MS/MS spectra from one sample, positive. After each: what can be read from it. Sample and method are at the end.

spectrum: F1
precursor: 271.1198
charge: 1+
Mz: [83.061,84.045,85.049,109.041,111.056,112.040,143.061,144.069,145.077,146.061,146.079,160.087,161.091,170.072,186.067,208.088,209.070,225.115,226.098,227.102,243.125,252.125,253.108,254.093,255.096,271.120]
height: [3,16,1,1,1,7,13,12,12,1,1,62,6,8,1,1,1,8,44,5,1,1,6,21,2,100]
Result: Likely formula C14H14N4O2 ([M+H]+, ion C14H15N4O2+). Confidence 0.87. It comes off at 405 s.
Annotated peaks: 83.061 C4H7N2+ | 84.045 C4H6NO+ | 112.040 C5H6NO2+ | 143.061 C9H7N2+ | 144.069 C9H8N2+• | 145.077 C9H9N2+ | 160.087 C9H10N3+ | 170.072 C10H8N3+ | 225.115 C13H13N4+ (loss of CH2O2) | 226.098 C13H12N3O+ (loss of CH3NO) | 254.093 C14H12N3O2+ (loss of NH3) | 271.120 precursor
Chance of each structure for C14H14N4O2 [M+H]+: 36% 5-oxo-N'-quinolin-2-ylpyrrolidine-2-carbohydrazide, O=C1CCC(C(=O)NNc2ccc3ccccc3n2)N1 | 64% none of these

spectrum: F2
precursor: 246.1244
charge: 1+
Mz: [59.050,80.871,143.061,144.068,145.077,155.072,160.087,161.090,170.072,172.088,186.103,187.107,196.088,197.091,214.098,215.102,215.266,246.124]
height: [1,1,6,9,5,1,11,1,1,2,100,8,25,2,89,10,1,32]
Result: Likely formula C13H15N3O2 ([M+H]+, ion C13H16N3O2+). Confidence 1.00. It comes off at 446 s.
Annotated peaks: 143.061 C9H7N2+ | 145.077 C9H9N2+ | 160.087 C9H10N3+ (loss of C4H6O2) | 186.103 C11H12N3+ (loss of C2H4O2) | 196.088 C12H10N3+ (loss of CH6O2) | 214.098 C12H12N3O+ (loss of CH4O) | 246.124 precursor
Chance of each structure for C13H15N3O2 [M+H]+: 8% COC(C)C(=O)NNc1ccc2ccccc2n1 (in silico) | 4% COC(C)C(=O)NNC=C1C=Nc2ccccc21 (in silico) | 88% none of these

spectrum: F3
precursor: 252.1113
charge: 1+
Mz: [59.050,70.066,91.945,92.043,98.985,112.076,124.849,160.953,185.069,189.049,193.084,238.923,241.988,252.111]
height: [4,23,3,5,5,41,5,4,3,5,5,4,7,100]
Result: Likely formula C13H15N3O ([M+Na]+, ion C13H15N3NaO+). This ion alone may not settle the call. Confidence 0.92. It comes off at 448 s.
Annotated peaks: 59.050 C3H7O+ | 70.066 C4H8N+ | 112.076 C6H10NO+ | 185.069 C9H10N2NaO+ (loss of C4H5N) | 252.111 precursor

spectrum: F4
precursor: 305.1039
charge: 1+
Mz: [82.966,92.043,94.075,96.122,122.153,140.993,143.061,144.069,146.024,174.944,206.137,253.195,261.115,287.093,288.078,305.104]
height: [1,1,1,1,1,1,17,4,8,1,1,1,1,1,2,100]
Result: Likely formula C17H12N4O2 ([M+H]+, ion C17H13N4O2+). Confidence 0.92. It comes off at 493 s.
Annotated peaks: 143.061 C9H7N2+ | 144.069 C9H8N2+• | 261.115 C16H13N4+ (loss of CO2) | 287.093 C17H11N4O+ (loss of H2O) | 288.078 C17H10N3O2+ (loss of NH3) | 305.104 precursor
Chance of each structure for C17H12N4O2 [M+H]+: 19% O=c1[nH]c2ccccc2c(=O)n1N=Cc1c[nH]c2ccccc12 | 14% O=c1[nH]c2ccccc2c(=O)n1Nc1ccc2ccccc2n1 (in silico) | 67% none of these

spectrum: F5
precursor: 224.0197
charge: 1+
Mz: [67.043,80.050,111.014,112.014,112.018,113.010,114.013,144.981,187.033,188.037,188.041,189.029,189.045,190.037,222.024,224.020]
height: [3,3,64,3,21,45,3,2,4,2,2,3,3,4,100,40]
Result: Unknown. It comes off at 540 s.

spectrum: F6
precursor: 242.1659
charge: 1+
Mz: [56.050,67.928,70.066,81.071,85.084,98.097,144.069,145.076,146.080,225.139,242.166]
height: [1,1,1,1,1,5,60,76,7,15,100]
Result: Likely formula C15H19N3 ([M+H]+, ion C15H20N3+). Confidence 0.99. It comes off at 597 s.
Annotated peaks: 98.097 C6H12N+ | 144.069 C9H8N2+• | 145.076 C9H9N2+ (loss of C6H11N) | 225.139 C15H17N2+ (loss of NH3) | 242.166 precursor

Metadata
Species: Homo sapiens
MS platform: Q Exactive
Sample metadata: time: 0.16 h; treatment: Butyrate; material: cultured cells
Data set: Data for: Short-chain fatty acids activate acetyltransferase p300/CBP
